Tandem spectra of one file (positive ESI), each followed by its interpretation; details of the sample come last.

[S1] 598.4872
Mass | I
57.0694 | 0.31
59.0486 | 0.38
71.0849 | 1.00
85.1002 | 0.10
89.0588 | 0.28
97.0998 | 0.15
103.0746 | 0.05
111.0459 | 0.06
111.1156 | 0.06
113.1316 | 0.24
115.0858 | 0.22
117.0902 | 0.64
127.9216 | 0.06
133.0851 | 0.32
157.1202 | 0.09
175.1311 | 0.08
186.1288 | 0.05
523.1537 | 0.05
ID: Likely formula C31H64O9 ([M+NH4]+, ion C31H68NO9+). Class: Organooxygen compounds. It comes off at 10.7 min.
Possible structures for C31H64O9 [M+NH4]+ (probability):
CCCCCCCCCCCCOCC(C)OCC(C)OCC(C)OCCOCCOCCOCCOCCO (0.06)
CCCCCCCCCCCOCC(C)OCC(C)OCC(C)OCC(C)OCCOCCOCCOCCO (in silico) (0.04)
CCCCCCCCCCOCC(C)OCC(C)OCC(C)OCC(C)OCC(C)OCCOCCOCCO (in silico) (0.04)
not listed (0.86)
Peak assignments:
57.0694 = C4H9+
59.0486 = C3H7O+
71.0849 = C5H11+
85.1002 = C6H13+
97.0998 = C7H13+
103.0746 = C5H11O2+
111.1156 = C8H15+
113.1316 = C8H17+
117.0902 = C6H13O2+
175.1311 = C9H19O3+

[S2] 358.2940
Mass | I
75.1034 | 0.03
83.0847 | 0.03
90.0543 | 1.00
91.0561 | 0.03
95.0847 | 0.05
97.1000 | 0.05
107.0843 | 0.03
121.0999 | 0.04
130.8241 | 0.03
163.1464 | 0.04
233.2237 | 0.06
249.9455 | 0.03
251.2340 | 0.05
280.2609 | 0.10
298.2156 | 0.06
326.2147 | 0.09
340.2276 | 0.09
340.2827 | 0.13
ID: The ion is C20H40NO4+. Class: Carboxylic acids and derivatives. It comes off at 10.2 min.
Peak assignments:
90.0543 = C3H8NO2+
95.0847 = C7H11+
97.1000 = C7H13+
121.0999 = C9H13+
163.1464 = C12H19+ loss of C8H21NO4
280.2609 = C18H34NO+ loss of C2H6O3
340.2827 = C20H38NO3+ loss of H2O

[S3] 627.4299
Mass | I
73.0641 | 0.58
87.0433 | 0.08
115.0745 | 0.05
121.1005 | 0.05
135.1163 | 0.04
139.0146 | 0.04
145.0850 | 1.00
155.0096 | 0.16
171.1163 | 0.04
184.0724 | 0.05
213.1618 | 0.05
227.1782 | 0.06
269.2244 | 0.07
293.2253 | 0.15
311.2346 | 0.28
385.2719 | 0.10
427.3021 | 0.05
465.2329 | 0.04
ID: The ion is C31H63O12+. Another ion of the same compound would help confirm this. It comes off at 9.1 min.
Peak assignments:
73.0641 = C4H9O+
87.0433 = C4H7O2+
115.0745 = C6H11O2+
121.1005 = C9H13+
135.1163 = C10H15+
145.0850 = C7H13O3+
171.1163 = C13H15+
213.1618 = C16H21+
227.1782 = C17H23+
269.2244 = C20H29+
293.2253 = C22H29+
311.2346 = C22H31O+

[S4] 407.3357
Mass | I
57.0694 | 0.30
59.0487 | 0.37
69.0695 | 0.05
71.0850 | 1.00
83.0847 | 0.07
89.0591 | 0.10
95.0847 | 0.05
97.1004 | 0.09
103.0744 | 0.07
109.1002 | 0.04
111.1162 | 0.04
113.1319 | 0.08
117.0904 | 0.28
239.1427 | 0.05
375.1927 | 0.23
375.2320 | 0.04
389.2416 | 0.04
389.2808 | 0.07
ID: Likely formula C22H46O6 ([M+H]+, ion C22H47O6+). Class: Organooxygen compounds. It comes off at 10.1 min.
Peak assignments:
57.0694 = C4H9+
59.0487 = C3H7O+
69.0695 = C5H9+
71.0850 = C5H11+
83.0847 = C6H11+
95.0847 = C7H11+
97.1004 = C7H13+
103.0744 = C5H11O2+
113.1319 = C8H17+
117.0904 = C6H13O2+

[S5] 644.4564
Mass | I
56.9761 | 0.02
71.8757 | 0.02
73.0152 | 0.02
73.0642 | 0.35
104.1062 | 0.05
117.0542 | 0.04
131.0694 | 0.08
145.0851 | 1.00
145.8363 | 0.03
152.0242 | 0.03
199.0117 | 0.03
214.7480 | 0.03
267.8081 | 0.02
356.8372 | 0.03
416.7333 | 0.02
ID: Likely formula C31H62O12 ([M+NH4]+, ion C31H66NO12+). It comes off at 9.1 min.
Possible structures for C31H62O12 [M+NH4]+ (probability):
CCCCCCCCOCCOCCOCCOCCOCCOCCOCCOCCOCCOCCC(=O)OCC (0.48)
not listed (0.52)
Peak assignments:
73.0642 = C4H9O+
117.0542 = C5H9O3+
131.0694 = C6H11O3+
145.0851 = C7H13O3+

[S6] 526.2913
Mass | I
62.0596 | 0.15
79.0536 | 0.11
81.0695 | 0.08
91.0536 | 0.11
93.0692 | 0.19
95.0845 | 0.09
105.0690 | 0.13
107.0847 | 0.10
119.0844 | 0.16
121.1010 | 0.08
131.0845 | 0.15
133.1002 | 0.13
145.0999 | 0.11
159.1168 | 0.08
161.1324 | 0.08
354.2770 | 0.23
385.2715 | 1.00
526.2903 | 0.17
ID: The ion is C27H45NO7P+. Class: Glycerophospholipids. It comes off at 9.0 min.
Peak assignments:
62.0596 = C2H8NO+
79.0536 = C6H7+
81.0695 = C6H9+
91.0536 = C7H7+
93.0692 = C7H9+
95.0845 = C7H11+
105.0690 = C8H9+
107.0847 = C8H11+
119.0844 = C9H11+
121.1010 = C9H13+
131.0845 = C10H11+
133.1002 = C10H13+
145.0999 = C11H13+
159.1168 = C12H15+
161.1324 = C12H17+
354.2770 = C24H36NO+ loss of C3H9O6P
385.2715 = C25H37O3+ loss of C2H8NO4P
526.2903 = C27H45NO7P+ precursor

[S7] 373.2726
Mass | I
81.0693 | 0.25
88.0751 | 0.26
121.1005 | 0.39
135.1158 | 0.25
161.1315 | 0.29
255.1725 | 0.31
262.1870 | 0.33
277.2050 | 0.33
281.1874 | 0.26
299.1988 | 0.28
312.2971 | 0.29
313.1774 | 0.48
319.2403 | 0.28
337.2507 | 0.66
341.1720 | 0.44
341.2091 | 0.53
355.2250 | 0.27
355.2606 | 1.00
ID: The ion is C24H37O3+. It comes off at 9.5 min.
Peak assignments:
81.0693 = C6H9+
121.1005 = C9H13+
135.1158 = C10H15+
161.1315 = C12H17+
255.1725 = C18H23O+ loss of C6H14O2
299.1988 = C20H27O2+ loss of C4H10O
319.2403 = C24H31+ loss of 3 H2O
337.2507 = C24H33O+ loss of 2 H2O
355.2606 = C24H35O2+ loss of H2O

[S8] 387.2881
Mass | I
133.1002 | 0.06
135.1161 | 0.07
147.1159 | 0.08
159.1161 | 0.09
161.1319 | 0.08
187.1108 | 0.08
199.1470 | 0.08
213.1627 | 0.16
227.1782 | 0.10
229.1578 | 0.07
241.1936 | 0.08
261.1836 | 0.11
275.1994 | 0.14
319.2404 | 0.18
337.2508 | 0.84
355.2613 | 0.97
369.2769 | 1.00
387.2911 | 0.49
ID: The ion is C25H39O3+. Class: Steroids and steroid derivatives. It comes off at 9.9 min.
Peak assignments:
133.1002 = C10H13+
135.1161 = C10H15+
147.1159 = C11H15+
159.1161 = C12H15+
161.1319 = C12H17+
187.1108 = C13H15O+
199.1470 = C15H19+ loss of C10H20O3
213.1627 = C16H21+ loss of C9H18O3
227.1782 = C17H23+ loss of C8H16O3
229.1578 = C16H21O+ loss of C9H18O2
241.1936 = C18H25+ loss of C7H14O3
261.1836 = C17H25O2+ loss of C8H14O
275.1994 = C18H27O2+ loss of C7H12O
319.2404 = C24H31+ loss of CH8O3
337.2508 = C24H33O+ loss of CH6O2
355.2613 = C24H35O2+ loss of CH4O
369.2769 = C25H37O2+ loss of H2O
387.2911 = C25H39O3+ precursor

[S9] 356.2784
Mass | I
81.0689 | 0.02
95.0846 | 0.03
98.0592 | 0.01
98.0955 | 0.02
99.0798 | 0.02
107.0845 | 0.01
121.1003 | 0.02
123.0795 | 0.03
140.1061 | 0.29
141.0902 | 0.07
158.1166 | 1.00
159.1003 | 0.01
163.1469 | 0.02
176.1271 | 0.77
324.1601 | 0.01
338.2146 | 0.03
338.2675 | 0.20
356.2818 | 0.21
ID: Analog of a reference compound (CC(C)CC1NC(=O)CCCCCCCC(C)OC(=O)CC1O); mass difference +28.0313, +C2H4. (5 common, 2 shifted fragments) That gives C20H37NO4 ([M+H]+). The link is tentative. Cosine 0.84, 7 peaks. It comes off at 8.9 min.
Peak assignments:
107.0845 = C8H11+
123.0795 = C8H11O+
140.1061 = C8H14NO+
158.1166 = C8H16NO2+ loss of C12H22O2
163.1469 = C12H19+ loss of C8H19NO4
176.1271 = C8H18NO3+ loss of C12H20O
338.2675 = C20H36NO3+ loss of H2O

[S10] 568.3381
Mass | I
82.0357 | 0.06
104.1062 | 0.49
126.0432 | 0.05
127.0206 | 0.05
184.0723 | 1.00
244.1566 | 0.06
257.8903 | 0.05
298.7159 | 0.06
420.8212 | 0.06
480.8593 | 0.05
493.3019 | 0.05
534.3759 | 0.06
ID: [M+H]+ of LPC 22:6, C30H50NO7P (rule-based lipid annotation). It comes off at 9.0 min.
Peak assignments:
104.1062 = C5H14NO+
184.0723 = C5H15NO4P+

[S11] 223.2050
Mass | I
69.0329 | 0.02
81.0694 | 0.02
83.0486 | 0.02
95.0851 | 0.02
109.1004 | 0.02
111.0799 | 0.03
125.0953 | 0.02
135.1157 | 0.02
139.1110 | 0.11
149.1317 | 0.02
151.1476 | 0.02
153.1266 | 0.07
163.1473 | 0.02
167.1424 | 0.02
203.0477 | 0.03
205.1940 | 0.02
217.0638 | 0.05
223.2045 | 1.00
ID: Likely formula C15H26O ([M+H]+, ion C15H27O+). It comes off at 10.0 min.
Peak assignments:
69.0329 = C4H5O+ loss of C11H22
81.0694 = C6H9+ loss of C9H18O
83.0486 = C5H7O+ loss of C10H20
95.0851 = C7H11+ loss of C8H16O
109.1004 = C8H13+ loss of C7H14O
111.0799 = C7H11O+ loss of C8H16
125.0953 = C8H13O+ loss of C7H14
135.1157 = C10H15+ loss of C5H12O
139.1110 = C9H15O+ loss of C6H12
149.1317 = C11H17+ loss of C4H10O
151.1476 = C11H19+ loss of C4H8O
153.1266 = C10H17O+ loss of C5H10
163.1473 = C12H19+ loss of C3H8O
167.1424 = C11H19O+ loss of C4H8
205.1940 = C15H25+ loss of H2O
223.2045 = C15H27O+ precursor

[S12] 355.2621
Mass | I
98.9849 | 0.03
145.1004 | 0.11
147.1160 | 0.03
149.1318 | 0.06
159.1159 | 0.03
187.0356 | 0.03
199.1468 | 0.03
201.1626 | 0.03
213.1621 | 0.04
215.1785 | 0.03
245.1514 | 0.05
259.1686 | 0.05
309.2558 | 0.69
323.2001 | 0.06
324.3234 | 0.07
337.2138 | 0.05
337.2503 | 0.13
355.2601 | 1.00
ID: The ion is C24H35O2+. It comes off at 9.5 min.
Peak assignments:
145.1004 = C11H13+
147.1160 = C11H15+
149.1318 = C11H17+
199.1468 = C15H19+ loss of C9H16O2
201.1626 = C15H21+ loss of C9H14O2
213.1621 = C16H21+ loss of C8H14O2
215.1785 = C16H23+ loss of C8H12O2
245.1514 = C16H21O2+ loss of C8H14
309.2558 = C23H33+ loss of CH2O2
337.2503 = C24H33O+ loss of H2O
355.2601 = C24H35O2+ precursor

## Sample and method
Source given for the study: environmental samples
Instrument: LTQ Orbitrap Elite
Sample: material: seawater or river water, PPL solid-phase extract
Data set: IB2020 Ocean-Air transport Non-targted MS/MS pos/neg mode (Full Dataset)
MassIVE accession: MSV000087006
